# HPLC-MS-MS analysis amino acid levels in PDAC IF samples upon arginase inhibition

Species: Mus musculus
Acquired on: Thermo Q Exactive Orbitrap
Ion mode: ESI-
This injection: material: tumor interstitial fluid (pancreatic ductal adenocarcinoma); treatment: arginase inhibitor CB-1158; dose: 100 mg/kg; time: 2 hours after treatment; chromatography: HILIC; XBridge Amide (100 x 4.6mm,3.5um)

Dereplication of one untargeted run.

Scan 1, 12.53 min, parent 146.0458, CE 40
51.030 [15];
51.929 [12];
57.034 [15] <C3H5O- (loss of C2H3NO3)>;
59.014 [47] <C2H3O2- (loss of C3H5NO2)>;
61.988 [100];
74.025 [18] <C2H4NO2- (loss of C3H4O2)>;
85.030 [21] <C4H5O2- (loss of CH3NO2)>;
87.009 [21] <C3H3O3- (loss of C2H5NO)>;
102.035 [25];
102.056 [62] <C4H8NO2- (loss of CO2)>;
128.036 [21] <C5H6NO3- (loss of H2O)>
Result: Composition C5H8NO4-; not identified further. Class: Carboxylic acids and derivatives. (p = 1.00)

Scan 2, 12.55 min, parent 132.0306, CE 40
59.014 [3];
71.014 [39] <C3H3O2- (loss of CH3NO2)>;
72.993 [8] <C2HO3- (loss of C2H5NO)>;
73.893 [2];
87.009 [2];
88.041 [4] <C3H6NO2- (loss of CO2)>;
89.025 [6] <C3H5O3- (loss of HNCO)>;
115.004 [100] <C4H3O4- (loss of NH3)>;
132.030 [2] <C4H6NO4- (precursor)>
Result: Composition C4H6NO4-; not identified further. (p = 1.00)

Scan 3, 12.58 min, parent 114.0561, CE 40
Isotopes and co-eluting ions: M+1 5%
66.035 [3] <C4H4N- (loss of CH4O2)>;
67.089 [1];
71.014 [3] <C3H3O2- (loss of C2H5N)>;
114.056 [100] <C5H8NO2- (precursor)>
Result: Composition C5H8NO2-; not identified further. (p = 0.93)

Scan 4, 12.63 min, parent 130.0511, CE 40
52.016 [12];
61.046 [11];
86.061 [12] <C4H8NO- (loss of CO2)>;
88.041 [100] <C3H6NO2- (loss of C2H2O)>;
130.051 [31] <C5H8NO3- (precursor)>
Result: Composition C5H8NO3-; not identified further. (p = 1.00)

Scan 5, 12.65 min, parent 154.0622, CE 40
59.014 [100] <C2H3O2- (loss of C4H5N3)>;
93.046 [2];
96.970 [2];
127.027 [1];
137.036 [2];
137.173 [1];
154.063 [3] <C6H8N3O2- (precursor)>
Result: Composition C6H8N3O2-; not identified further. Class: Carboxylic acids and derivatives. (p = 0.99)

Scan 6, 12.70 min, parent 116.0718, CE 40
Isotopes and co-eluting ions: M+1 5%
50.992 [1];
54.946 [1];
72.046 [2] <C3H6NO- (loss of C2H4O)>;
73.030 [4] <C3H5O2- (loss of C2H5N)>;
74.025 [5] <C2H4NO2- (loss of C3H6)>;
98.025 [2];
116.072 [100] <C5H10NO2- (precursor)>
Result: Composition C5H10NO2-; not identified further. Class: Carboxylic acids and derivatives. (p = 1.00)

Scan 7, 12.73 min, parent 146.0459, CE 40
57.034 [18] <C3H5O- (loss of C2H3NO3)>;
59.014 [39] <C2H3O2- (loss of C3H5NO2)>;
61.988 [100];
85.030 [25] <C4H5O2- (loss of CH3NO2)>;
87.009 [24] <C3H3O3- (loss of C2H5NO)>;
90.074 [18];
102.056 [51] <C4H8NO2- (loss of CO2)>;
128.035 [24] <C5H6NO3- (loss of H2O)>
Result: Composition C5H8NO4-; not identified further. (p = 1.00)

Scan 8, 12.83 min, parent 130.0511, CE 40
88.041 [100] <C3H6NO2- (loss of C2H2O)>;
112.040 [18] <C5H6NO2- (loss of H2O)>;
113.060 [16];
130.051 [39] <C5H8NO3- (precursor)>
Result: Composition C5H8NO3-; not identified further. (p = 0.94)

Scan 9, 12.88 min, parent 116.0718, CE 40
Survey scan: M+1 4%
54.065 [2];
59.014 [1] <C2H3O2- (loss of C3H7N)>;
72.046 [3] <C3H6NO- (loss of C2H4O)>;
73.030 [6] <C3H5O2- (loss of C2H5N)>;
74.025 [4] <C2H4NO2- (loss of C3H6)>;
80.109 [1];
98.025 [3];
116.072 [100] <C5H10NO2- (precursor)>
Result: Composition C5H10NO2-; not identified further. Class: Carboxylic acids and derivatives. (p = 1.00)

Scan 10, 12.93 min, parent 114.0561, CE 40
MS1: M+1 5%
66.035 [2] <C4H4N- (loss of CH4O2)>;
71.014 [4] <C3H3O2- (loss of C2H5N)>;
72.009 [1] <C2H2NO2- (loss of C3H6)>;
114.056 [100] <C5H8NO2- (precursor)>
Result: Ion C5H8NO2-, likely [M-H]- of C5H9NO2; structure open. Class: Carboxylic acids and derivatives. (p = 0.99).
Ranked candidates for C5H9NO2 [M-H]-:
  4-methylazetidine-2-carboxylic acid, CC1CC(C(=O)O)N1 0.06
  Allylglycine, C=CCC(N)C(=O)O 0.06
  Proline, O=C(O)C1CCCN1 0.05
  not listed 0.83

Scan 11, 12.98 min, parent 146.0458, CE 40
59.014 [37] <C2H3O2- (loss of C3H5NO2)>;
60.002 [14];
61.988 [100];
87.009 [25] <C3H3O3- (loss of C2H5NO)>;
102.056 [20] <C4H8NO2- (loss of CO2)>;
122.032 [17]
Result: Composition C5H8NO4-; not identified further. Class: Carboxylic acids and derivatives. (p = 1.00)

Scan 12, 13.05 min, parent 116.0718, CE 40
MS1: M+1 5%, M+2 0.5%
59.014 [3] <C2H3O2- (loss of C3H7N)>;
61.998 [1];
65.029 [1];
72.046 [3] <C3H6NO- (loss of C2H4O)>;
73.030 [5] <C3H5O2- (loss of C2H5N)>;
74.025 [4] <C2H4NO2- (loss of C3H6)>;
99.008 [1];
116.072 [100] <C5H10NO2- (precursor)>
Result: Composition C5H10NO2-; not identified further. (p = 1.00)

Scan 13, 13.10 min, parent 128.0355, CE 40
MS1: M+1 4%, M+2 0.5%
59.902 [1];
82.030 [2] <C4H4NO- (loss of CH2O2)>;
84.046 [1] <C4H6NO- (loss of CO2)>;
90.931 [1];
128.036 [100] <C5H6NO3- (precursor)>
Result: Composition C5H6NO3-; not identified further. (p = 0.92)

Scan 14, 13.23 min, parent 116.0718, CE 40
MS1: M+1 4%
59.014 [2] <C2H3O2- (loss of C3H7N)>;
72.046 [2] <C3H6NO- (loss of C2H4O)>;
73.030 [7] <C3H5O2- (loss of C2H5N)>;
74.025 [5] <C2H4NO2- (loss of C3H6)>;
98.025 [3];
99.905 [1];
99.926 [1];
116.072 [100] <C5H10NO2- (precursor)>
Result: Composition C5H10NO2-; not identified further. (p = 1.00)

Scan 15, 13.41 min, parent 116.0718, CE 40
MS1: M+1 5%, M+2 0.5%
50.899 [1];
59.014 [2] <C2H3O2- (loss of C3H7N)>;
72.046 [2] <C3H6NO- (loss of C2H4O)>;
73.030 [6] <C3H5O2- (loss of C2H5N)>;
74.025 [4] <C2H4NO2- (loss of C3H6)>;
98.025 [3];
99.926 [1];
116.072 [100] <C5H10NO2- (precursor)>
Result: Composition C5H10NO2-; not identified further. (p = 1.00)

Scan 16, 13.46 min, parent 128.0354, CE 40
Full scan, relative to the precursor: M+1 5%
51.993 [1];
84.046 [1] <C4H6NO- (loss of CO2)>;
85.030 [1] <C4H5O2- (loss of HNCO)>;
128.035 [100] <C5H6NO3- (precursor)>
Result: Composition C5H6NO3-; not identified further. (p = 0.97)

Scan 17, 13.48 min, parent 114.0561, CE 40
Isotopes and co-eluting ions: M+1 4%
58.905 [1];
66.035 [2] <C4H4N- (loss of CH4O2)>;
71.014 [4] <C3H3O2- (loss of C2H5N)>;
114.056 [100] <C5H8NO2- (precursor)>
Result: Ion C5H8NO2-, likely [M-H]- of C5H9NO2; structure open. (p = 0.91)

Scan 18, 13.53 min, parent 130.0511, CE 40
58.030 [14] <C2H4NO- (loss of C3H4O2)>;
86.062 [15] <C4H8NO- (loss of CO2)>;
88.041 [100] <C3H6NO2- (loss of C2H2O)>;
130.051 [37] <C5H8NO3- (precursor)>
Result: Composition C5H8NO3-; not identified further. Class: Carboxylic acids and derivatives. (p = 1.00)

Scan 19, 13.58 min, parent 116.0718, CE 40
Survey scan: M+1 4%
59.014 [3] <C2H3O2- (loss of C3H7N)>;
72.046 [1] <C3H6NO- (loss of C2H4O)>;
73.030 [7] <C3H5O2- (loss of C2H5N)>;
74.025 [6] <C2H4NO2- (loss of C3H6)>;
89.982 [1];
98.025 [3];
116.072 [100] <C5H10NO2- (precursor)>
Result: Composition C5H10NO2-; not identified further. (p = 1.00)

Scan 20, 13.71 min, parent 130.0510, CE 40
58.030 [13] <C2H4NO- (loss of C3H4O2)>;
88.041 [100] <C3H6NO2- (loss of C2H2O)>;
99.047 [20];
112.041 [12] <C5H6NO2- (loss of H2O)>;
130.051 [24] <C5H8NO3- (precursor)>
Result: Composition C5H8NO3-; not identified further. (p = 1.00)

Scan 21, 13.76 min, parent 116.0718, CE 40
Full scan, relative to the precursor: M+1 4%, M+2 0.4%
59.014 [1] <C2H3O2- (loss of C3H7N)>;
72.046 [2] <C3H6NO- (loss of C2H4O)>;
73.030 [8] <C3H5O2- (loss of C2H5N)>;
74.025 [5] <C2H4NO2- (loss of C3H6)>;
98.025 [3];
116.072 [100] <C5H10NO2- (precursor)>
Result: Composition C5H10NO2-; not identified further. (p = 1.00)

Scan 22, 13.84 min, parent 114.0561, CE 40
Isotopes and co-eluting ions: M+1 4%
71.014 [4] <C3H3O2- (loss of C2H5N)>;
72.009 [2] <C2H2NO2- (loss of C3H6)>;
76.100 [1];
114.056 [100] <C5H8NO2- (precursor)>
Result: Composition C5H8NO2-; not identified further. (p = 0.92)

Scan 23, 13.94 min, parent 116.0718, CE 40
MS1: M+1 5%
59.014 [2] <C2H3O2- (loss of C3H7N)>;
72.046 [2] <C3H6NO- (loss of C2H4O)>;
73.030 [6] <C3H5O2- (loss of C2H5N)>;
74.025 [6] <C2H4NO2- (loss of C3H6)>;
77.952 [1];
98.025 [2];
116.072 [100] <C5H10NO2- (precursor)>
Result: Composition C5H10NO2-; not identified further. (p = 1.00)

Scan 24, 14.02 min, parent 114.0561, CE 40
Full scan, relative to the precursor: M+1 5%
66.035 [2] <C4H4N- (loss of CH4O2)>;
71.014 [5] <C3H3O2- (loss of C2H5N)>;
77.952 [1];
114.056 [100] <C5H8NO2- (precursor)>
Result: Composition C5H8NO2-; not identified further. (p = 0.92)

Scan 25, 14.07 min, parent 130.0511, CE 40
86.061 [9] <C4H8NO- (loss of CO2)>;
88.041 [100] <C3H6NO2- (loss of C2H2O)>;
99.047 [13];
112.040 [13] <C5H6NO2- (loss of H2O)>;
126.131 [7];
130.051 [31] <C5H8NO3- (precursor)>
Result: Composition C5H8NO3-; not identified further. (p = 0.99)

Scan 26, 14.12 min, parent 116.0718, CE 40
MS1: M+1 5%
59.014 [2] <C2H3O2- (loss of C3H7N)>;
72.046 [3] <C3H6NO- (loss of C2H4O)>;
73.030 [9] <C3H5O2- (loss of C2H5N)>;
74.025 [7] <C2H4NO2- (loss of C3H6)>;
98.025 [2];
113.094 [1];
116.072 [100] <C5H10NO2- (precursor)>
Result: Composition C5H10NO2-; not identified further. (p = 1.00)

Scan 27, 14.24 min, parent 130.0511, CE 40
58.030 [13] <C2H4NO- (loss of C3H4O2)>;
76.000 [9];
87.045 [12] <C4H7O2- (loss of HNCO)>;
88.041 [100] <C3H6NO2- (loss of C2H2O)>;
112.041 [12] <C5H6NO2- (loss of H2O)>;
130.051 [35] <C5H8NO3- (precursor)>
Result: Composition C5H8NO3-; not identified further. (p = 1.00)

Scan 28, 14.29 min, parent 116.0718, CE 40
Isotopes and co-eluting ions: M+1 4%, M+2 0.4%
59.014 [2] <C2H3O2- (loss of C3H7N)>;
73.030 [5] <C3H5O2- (loss of C2H5N)>;
74.025 [7] <C2H4NO2- (loss of C3H6)>;
98.025 [2];
116.072 [100] <C5H10NO2- (precursor)>
Result: Composition C5H10NO2-; not identified further. (p = 1.00)

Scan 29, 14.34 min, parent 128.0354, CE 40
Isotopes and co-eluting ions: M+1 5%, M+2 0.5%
82.030 [2] <C4H4NO- (loss of CH2O2)>;
84.046 [1] <C4H6NO- (loss of CO2)>;
128.036 [100] <C5H6NO3- (precursor)>
Result: Composition C5H6NO3-; not identified further. (p = 1.00)

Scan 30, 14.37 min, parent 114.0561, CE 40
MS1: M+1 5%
59.014 [2] <C2H3O2- (loss of C3H5N)>;
66.035 [2] <C4H4N- (loss of CH4O2)>;
71.014 [7] <C3H3O2- (loss of C2H5N)>;
72.010 [2] <C2H2NO2- (loss of C3H6)>;
114.056 [100] <C5H8NO2- (precursor)>
Result: Ion C5H8NO2-, likely [M-H]- of C5H9NO2; structure open. Class: Carboxylic acids and derivatives. (p = 0.98).
Ranked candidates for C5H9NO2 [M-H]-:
  4-methylazetidine-2-carboxylic acid, CC1CC(C(=O)O)N1 0.06
  Allylglycine, C=CCC(N)C(=O)O 0.06
  Proline, O=C(O)C1CCCN1 0.05
  not listed 0.83

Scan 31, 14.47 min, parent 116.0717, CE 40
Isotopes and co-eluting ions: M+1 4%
54.942 [1];
59.014 [3] <C2H3O2- (loss of C3H7N)>;
72.046 [2] <C3H6NO- (loss of C2H4O)>;
73.026 [1];
73.030 [5] <C3H5O2- (loss of C2H5N)>;
74.025 [5] <C2H4NO2- (loss of C3H6)>;
98.025 [4];
107.004 [1];
116.072 [100] <C5H10NO2- (precursor)>
Result: Composition C5H10NO2-; not identified further. Class: Carboxylic acids and derivatives. (p = 1.00)

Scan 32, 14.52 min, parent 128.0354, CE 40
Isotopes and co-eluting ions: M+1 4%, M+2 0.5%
53.049 [1];
82.030 [3] <C4H4NO- (loss of CH2O2)>;
128.035 [100] <C5H6NO3- (precursor)>
Result: Composition C5H6NO3-; not identified further. (p = 0.99)

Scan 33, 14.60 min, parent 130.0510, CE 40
58.029 [11] <C2H4NO- (loss of C3H4O2)>;
88.041 [100] <C3H6NO2- (loss of C2H2O)>;
99.047 [11];
130.051 [30] <C5H8NO3- (precursor)>
Result: Composition C5H8NO3-; not identified further. (p = 1.00)
